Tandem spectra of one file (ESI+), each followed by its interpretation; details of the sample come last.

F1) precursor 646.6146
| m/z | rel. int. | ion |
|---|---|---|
| 250.253 | 7 | C17H32N+ |
| 252.269 | 8 | C17H34N+ |
| 262.253 | 100 | C18H32N+ |
| 264.269 | 98 | C18H34N+ |
| 280.264 | 14 | C18H34NO+ |
| 282.278 | 13 | C18H36NO+ |
| 610.590 | 13 | C42H76NO+ loss of 2 H2O |
| 628.603 | 35 | C42H78NO2+ loss of H2O |
Interpretation: Cer 42:3;O2, C42H79NO3, [M+H]+; ceramide by its class-specific fragments. Elutes at 649 s. CE 22.5.

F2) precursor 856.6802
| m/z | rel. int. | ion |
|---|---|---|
| 184.073 | 100 | C5H15NO4P+ |
| 856.676 | 5 | C49H95NO8P+ precursor |
Interpretation: Composition C49H95NO8P+; not identified further. Elutes at 649 s. CE 22.5.

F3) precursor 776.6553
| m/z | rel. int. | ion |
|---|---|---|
| 184.073 | 100 | C5H15NO4P+ |
| 776.647 | 7 | C44H91NO7P+ precursor |
Interpretation: Lipid: PC O-36:0 (C44H90NO7P, [M+H]+). Sum composition; the individual chains are not resolved. Elutes at 653 s. CE 22.5.

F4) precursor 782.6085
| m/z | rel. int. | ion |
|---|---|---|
| 56.073 | 4 |  |
| 73.991 | 5 |  |
| 79.079 | 4 |  |
| 81.070 | 6 | C6H9+ |
| 89.976 | 4 |  |
| 95.086 | 5 | C7H11+ |
| 97.065 | 6 | C6H9O+ |
| 121.101 | 5 | C9H13+ |
| 184.074 | 6 | C5H15NO4P+ |
| 205.195 | 9 | C15H25+ |
| 231.281 | 5 |  |
| 363.289 | 100 | C23H39O3+ |
| 420.322 | 34 | C22H47NO4P+ |
| 519.928 | 5 |  |
| 556.399 | 6 |  |
Interpretation: Composition C45H85NO7P+; not identified further. Elutes at 653 s. CE 22.5.

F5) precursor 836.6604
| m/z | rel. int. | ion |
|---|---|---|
| 65.923 | 2 |  |
| 88.112 | 5 | C5H14N+ |
| 92.036 | 2 |  |
| 92.963 | 3 |  |
| 102.128 | 5 | C6H16N+ |
| 540.869 | 2 |  |
| 836.660 | 100 | C47H91NNaO9+ precursor |
Interpretation: Lipid HexCer 41:1;O3 (C47H91NO9, [M+Na]+); chains and positions are not fixed. Another ion of the same compound would help confirm this. Elutes at 653 s. CE 22.5.

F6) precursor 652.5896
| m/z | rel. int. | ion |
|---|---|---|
| 67.963 | 4 |  |
| 88.112 | 12 |  |
| 254.188 | 5 |  |
| 258.926 | 5 |  |
| 264.268 | 6 | C18H34N+ |
| 282.055 | 6 |  |
| 294.890 | 7 |  |
| 339.288 | 39 | C21H39O3+ |
| 353.305 | 63 | C22H41O3+ |
| 401.081 | 7 |  |
| 542.971 | 7 |  |
| 617.551 | 100 | C40H73O4+ loss of H2O + NH3 |
| 634.610 | 7 |  |
Interpretation: Composition C40H78NO5+; not identified further. Class: Glycerolipids. Elutes at 654 s. CE 22.5.

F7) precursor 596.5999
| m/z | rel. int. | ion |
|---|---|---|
| 60.045 | 4 |  |
| 266.283 | 7 | C18H36N+ |
| 284.295 | 17 | C18H38NO+ |
| 302.305 | 8 | C18H40NO2+ |
| 312.326 | 10 | C20H42NO+ |
| 560.573 | 6 | C38H74NO+ loss of 2 H2O |
| 578.587 | 100 | C38H76NO2+ loss of H2O |
| 596.597 | 9 | C38H78NO3+ precursor |
Interpretation: C38H77NO3, seen as [M+H]+: Cer 38:0;O2. Elutes at 655 s. CE 22.5.

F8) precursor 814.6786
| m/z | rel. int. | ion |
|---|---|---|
| 184.074 | 72 | C9H12O4+• |
| 250.254 | 21 |  |
| 252.268 | 7 | C17H34N+ |
| 264.269 | 100 | C18H34N+ |
| 264.295 | 5 |  |
| 604.605 | 6 | C40H78NO2+ |
| 616.604 | 91 |  |
| 618.620 | 14 | C41H80NO2+ loss of C6H12O7 |
| 633.633 | 7 |  |
| 634.619 | 39 |  |
| 673.605 | 6 |  |
| 796.669 | 14 |  |
Interpretation: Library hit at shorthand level: HexCer 41:1;O3 | C47H91NO9 | [M+H]+. Elutes at 656 s. CE 22.5.

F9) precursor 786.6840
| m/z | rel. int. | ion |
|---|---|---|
| 184.073 | 52 | C9H12O4+• |
| 284.295 | 13 | C18H38NO+ |
| 302.307 | 5 | C18H40NO2+ |
| 606.619 | 100 | C40H80NO2+ loss of C6H12O6 |
| 624.629 | 39 | C40H82NO3+ loss of C6H10O5 |
Interpretation: [M+H]+ of HexCer 40:0;O2, C46H91NO8; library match, given at the level the spectrum supports. Elutes at 658 s. CE 22.5.

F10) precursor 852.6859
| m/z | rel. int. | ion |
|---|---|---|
| 184.073 | 100 | C5H15NO4P+ |
| 711.626 | 5 | C47H83O4+ loss of C3H12NO3P |
| 852.682 | 5 | C50H95NO7P+ precursor |
Interpretation: Level 3: PC O-42:4 | C50H94NO7P | [M+H]+. Elutes at 659 s. CE 22.5.

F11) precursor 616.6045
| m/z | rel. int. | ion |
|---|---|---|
| 169.008 | 4 |  |
| 189.883 | 5 |  |
| 238.254 | 6 | C16H32N+ |
| 250.253 | 100 | C17H32N+ |
| 264.268 | 92 | C18H34N+ |
| 268.264 | 6 | C17H34NO+ |
| 402.807 | 8 |  |
| 420.817 | 32 |  |
| 500.778 | 7 |  |
| 518.796 | 5 |  |
| 586.595 | 6 | C40H76NO+ loss of CH2O |
| 598.597 | 8 |  |
| 599.211 | 5 |  |
| 616.599 | 25 | C41H78NO2+ precursor |
Interpretation: Composition C41H78NO2+; not identified further. Elutes at 660 s. CE 22.5.

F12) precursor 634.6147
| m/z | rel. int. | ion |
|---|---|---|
| 236.237 | 5 | C16H30N+ |
| 238.253 | 9 | C16H32N+ |
| 250.253 | 100 | C17H32N+ |
| 252.268 | 6 | C17H34N+ |
| 264.269 | 71 | C18H34N+ |
| 268.263 | 14 | C17H34NO+ |
| 282.279 | 9 | C18H36NO+ |
| 598.592 | 10 | C41H76NO+ loss of 2 H2O |
| 616.603 | 28 | C41H78NO2+ loss of H2O |
Interpretation: [M+H]+ of Cer 41:2;O2, C41H79NO3 (rule-based lipid annotation). Elutes at 662 s. CE 22.5.

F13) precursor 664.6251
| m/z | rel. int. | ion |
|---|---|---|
| 252.269 | 16 | C17H34N+ |
| 264.269 | 100 | C18H34N+ |
| 271.242 | 6 | C20H31+ |
| 282.280 | 11 | C18H36NO+ |
| 289.253 | 6 | C20H33O+ |
| 341.305 | 33 | C21H41O3+ |
| 616.601 | 10 | C41H78NO2+ loss of CH4O2 |
| 628.604 | 31 | C42H78NO2+ loss of 2 H2O |
| 629.551 | 6 |  |
| 646.615 | 15 | C42H80NO3+ loss of H2O |
Interpretation: Likely formula C42H81NO4 ([M+H]+, ion C42H82NO4+). Elutes at 663 s. CE 22.5.

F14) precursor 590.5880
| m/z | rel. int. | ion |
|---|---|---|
| 236.238 | 17 | C16H30N+ |
| 250.253 | 100 | C17H32N+ |
| 264.268 | 65 | C18H34N+ |
| 268.265 | 13 | C17H34NO+ |
| 282.280 | 6 | C18H36NO+ |
| 553.192 | 5 |  |
| 572.580 | 5 |  |
| 590.592 | 22 | C39H76NO2+ precursor |
Interpretation: Composition C39H76NO2+; not identified further. Class: Sphingolipids. Elutes at 663 s. CE 22.5.

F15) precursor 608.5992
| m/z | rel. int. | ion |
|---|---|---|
| 236.237 | 30 | C16H30N+ |
| 238.253 | 9 | C16H32N+ |
| 250.253 | 100 | C17H32N+ |
| 252.268 | 4 | C17H34N+ |
| 254.248 | 4 | C16H32NO+ |
| 264.269 | 56 | C18H34N+ |
| 268.263 | 13 | C17H34NO+ |
| 282.279 | 7 | C18H36NO+ |
| 572.578 | 9 | C39H74NO+ loss of 2 H2O |
| 590.588 | 30 | C39H76NO2+ loss of H2O |
Interpretation: [M+H]+ of Cer 39:1;O2, C39H77NO3 (rule-based lipid annotation). Elutes at 664 s. CE 22.5.

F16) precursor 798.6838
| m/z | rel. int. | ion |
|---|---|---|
| 250.254 | 5 | C17H32N+ |
| 252.268 | 8 | C17H34N+ |
| 264.269 | 100 | C18H34N+ |
| 282.281 | 6 | C18H36NO+ |
| 600.605 | 12 | C41H78NO+ loss of C6H14O7 |
| 618.618 | 25 | C41H80NO2+ loss of C6H12O6 |
| 780.669 | 16 | C47H90NO7+ loss of H2O |
Interpretation: Fragments are those of a hexosylceramide. Mass fits HexCer 18:1;O2/23:0, C47H91NO8, as [M+H]+. Elutes at 665 s. CE 22.5.

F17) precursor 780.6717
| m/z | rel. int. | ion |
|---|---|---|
| 102.128 | 9 | C6H16N+ |
| 118.122 | 9 | C6H16NO+ |
| 170.892 | 6 |  |
| 264.268 | 100 | C18H34N+ |
| 400.923 | 7 |  |
| 600.605 | 10 | C41H78NO+ loss of C6H12O6 |
| 603.912 | 8 |  |
| 618.612 | 16 | C45H78+• |
Interpretation: Likely formula C47H91NO8 ([M+H-H2O]+, ion C47H90NO7+). Elutes at 666 s. CE 22.5.

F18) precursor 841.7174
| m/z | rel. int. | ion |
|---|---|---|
| 184.073 | 100 | C5H15NO4P+ |
Interpretation: Lipid SM 44:2;O2 (C49H97N2O6P, [M+H]+); chains and positions are not fixed. Elutes at 667 s. CE 22.5.

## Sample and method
Species: Homo sapiens
Mass spectrometer: Thermo Q Exactive Orbitrap
Time: 24 h
Treatment: untreated control
Material: HepG2 cells
Strain: HepG2
Method: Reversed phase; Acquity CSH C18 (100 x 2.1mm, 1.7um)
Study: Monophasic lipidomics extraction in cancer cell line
